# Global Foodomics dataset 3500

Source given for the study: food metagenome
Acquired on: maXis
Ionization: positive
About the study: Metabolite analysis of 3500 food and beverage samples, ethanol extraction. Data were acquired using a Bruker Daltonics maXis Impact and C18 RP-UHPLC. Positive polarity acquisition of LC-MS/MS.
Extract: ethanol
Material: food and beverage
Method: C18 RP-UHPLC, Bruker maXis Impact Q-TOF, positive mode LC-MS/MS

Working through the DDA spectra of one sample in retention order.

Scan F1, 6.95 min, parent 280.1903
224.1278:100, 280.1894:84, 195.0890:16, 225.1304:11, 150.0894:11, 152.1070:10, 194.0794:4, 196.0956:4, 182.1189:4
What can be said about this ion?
Likely formula C16H25NO3 ([M+H]+, ion C16H26NO3+).
Assigned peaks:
m/z 280.1894 precursor
m/z 224.1278 C12H18NO3+ (loss of C4H8)
m/z 196.0956 C10H14NO3+ (loss of C6H12)
m/z 195.0890 C10H13NO3+•
m/z 152.1070 C9H14NO+

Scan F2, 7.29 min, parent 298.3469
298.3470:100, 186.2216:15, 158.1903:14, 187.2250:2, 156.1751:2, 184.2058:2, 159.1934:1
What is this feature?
Composition C20H44N+; not identified further. Likely class: Organonitrogen compounds.
Assigned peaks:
m/z 298.3470 precursor
m/z 186.2216 C12H28N+
m/z 184.2058 C12H26N+
m/z 158.1903 C10H24N+
m/z 156.1751 C10H22N+

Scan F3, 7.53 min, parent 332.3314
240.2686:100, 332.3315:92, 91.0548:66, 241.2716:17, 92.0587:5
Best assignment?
[M]+ of C23H42N: Benzyl-dimethyl-tetradecylammonium, CCCCCCCCCCCCCC[N+](C)(C)Cc1ccccc1, or an isomer much like it. Likely class: Benzene and substituted derivatives.
Candidates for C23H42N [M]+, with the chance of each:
Benzyl-dimethyl-tetradecylammonium, CCCCCCCCCCCCCC[N+](C)(C)Cc1ccccc1, p=97%
other, p=3%
Assigned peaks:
m/z 332.3315 precursor
m/z 240.2686 C16H34N+ (loss of C7H8)
m/z 91.0548 C7H7+

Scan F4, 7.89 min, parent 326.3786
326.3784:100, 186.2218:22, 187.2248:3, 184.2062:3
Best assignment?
[M]+ of C22H48N: Didecyl-dimethylammonium, CCCCCCCCCC[N+](C)(C)CCCCCCCCCC, or an isomer much like it. Likely class: Organonitrogen compounds.
Candidates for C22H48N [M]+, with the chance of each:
Didecyl-dimethylammonium, CCCCCCCCCC[N+](C)(C)CCCCCCCCCC, p=96%
other, p=4%
Assigned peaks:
m/z 326.3784 precursor
m/z 186.2218 C12H28N+
m/z 184.2062 C12H26N+

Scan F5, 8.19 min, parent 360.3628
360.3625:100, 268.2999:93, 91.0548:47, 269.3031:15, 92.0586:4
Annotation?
[M]+ of C25H46N: Cetalkonium, CCCCCCCCCCCCCCCC[N+](C)(C)Cc1ccccc1, or an isomer much like it. Likely class: Benzene and substituted derivatives.
Candidates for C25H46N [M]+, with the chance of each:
Cetalkonium, CCCCCCCCCCCCCCCC[N+](C)(C)Cc1ccccc1, p=97%
other, p=3%
Assigned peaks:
m/z 360.3625 precursor
m/z 268.2999 C18H38N+ (loss of C7H8)
m/z 91.0548 C7H7+

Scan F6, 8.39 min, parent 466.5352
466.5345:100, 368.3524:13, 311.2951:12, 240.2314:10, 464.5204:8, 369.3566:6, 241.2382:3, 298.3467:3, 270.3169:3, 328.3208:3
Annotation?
No confident match or formula.

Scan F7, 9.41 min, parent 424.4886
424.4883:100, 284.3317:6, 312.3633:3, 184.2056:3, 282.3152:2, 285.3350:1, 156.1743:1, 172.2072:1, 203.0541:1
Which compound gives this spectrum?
Likely formula C29H62N ([M]+, ion C29H62N+). Likely class: Organonitrogen compounds.
Candidates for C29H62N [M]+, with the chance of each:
didecyl-methyl-octylazanium, CCCCCCCCCC[N+](C)(CCCCCCCC)CCCCCCCCCC, p=45%
other, p=55%
Assigned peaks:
m/z 424.4883 precursor
m/z 312.3633 C21H46N+
m/z 284.3317 C19H42N+
m/z 282.3152 C19H40N+
m/z 184.2056 C12H26N+
m/z 156.1743 C10H22N+
